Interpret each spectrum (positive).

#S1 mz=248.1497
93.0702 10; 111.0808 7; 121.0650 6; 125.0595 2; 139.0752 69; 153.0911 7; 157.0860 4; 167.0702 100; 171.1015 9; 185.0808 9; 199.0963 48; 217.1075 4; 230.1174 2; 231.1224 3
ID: Ion formula C11H22NO5+; adduct and structure open. Class: Keto acids and derivatives. tR 340 s.
Peak formulas, by exact mass: 199.0963 C10H15O4+ (loss of CH7NO) | 185.0808 C9H13O4+ (loss of C2H9NO) | 171.1015 C9H15O3+ (loss of C2H7NO2) | 167.0702 C9H11O3+ (loss of C2H11NO2) | 157.0860 C8H13O3+ (loss of C3H9NO2) | 153.0911 C9H13O2+ (loss of C2H9NO3) | 139.0752 C8H11O2+ | 121.0650 C8H9O+ | 111.0808 C7H11O+ | 93.0702 C7H9+

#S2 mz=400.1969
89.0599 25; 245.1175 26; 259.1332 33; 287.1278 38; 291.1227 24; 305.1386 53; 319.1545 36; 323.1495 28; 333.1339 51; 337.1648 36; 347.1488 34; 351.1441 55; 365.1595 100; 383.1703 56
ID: C19H30NO8+; most likely C19H26O8 as [M+NH4]+. No structure assigned. tR 341 s.
Peak formulas, by exact mass: 383.1703 C19H27O8+ (loss of NH3) | 365.1595 C19H25O7+ (loss of H2O + NH3) | 351.1441 C18H23O7+ (loss of CH7NO) | 347.1488 C19H23O6+ (loss of 2 H2O + NH3) | 337.1648 C18H25O6+ (loss of CH5NO2) | 333.1339 C18H21O6+ (loss of CH9NO2) | 323.1495 C17H23O6+ (loss of C2H7NO2) | 319.1545 C18H23O5+ (loss of CH7NO3) | 305.1386 C17H21O5+ (loss of C2H9NO3) | 291.1227 C16H19O5+ | 287.1278 C17H19O4+ | 259.1332 C16H19O3+ | 89.0599 C4H9O2+

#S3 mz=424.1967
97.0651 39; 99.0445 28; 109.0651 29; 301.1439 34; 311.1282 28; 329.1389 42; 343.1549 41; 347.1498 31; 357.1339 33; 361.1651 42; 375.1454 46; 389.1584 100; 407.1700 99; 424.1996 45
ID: C21H30NO8+; most likely C21H26O8 as [M+NH4]+. No structure assigned. tR 341 s.
Peak formulas, by exact mass: 424.1996 precursor | 407.1700 C21H27O8+ (loss of NH3) | 389.1584 C21H25O7+ (loss of H2O + NH3) | 375.1454 C20H23O7+ (loss of CH7NO) | 361.1651 C20H25O6+ (loss of CH5NO2) | 357.1339 C20H21O6+ (loss of CH9NO2) | 347.1498 C19H23O6+ (loss of C2H7NO2) | 343.1549 C20H23O5+ (loss of CH7NO3) | 329.1389 C19H21O5+ (loss of C2H9NO3) | 311.1282 C19H19O4+ | 301.1439 C18H21O4+ | 109.0651 C7H9O+ | 99.0445 C5H7O2+ | 97.0651 C6H9O+

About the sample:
Listed for the study as a whole: environmental samples, Synechococcus
Instrument: Q Exactive
Method: positive mode, Q Exactive, MS2 DDA
Material: marine DOM extract only
Data set: DOM LCMS Interlab Ring Trial - Lab 2
Keywords: Interlab DOM LCMS ring trial
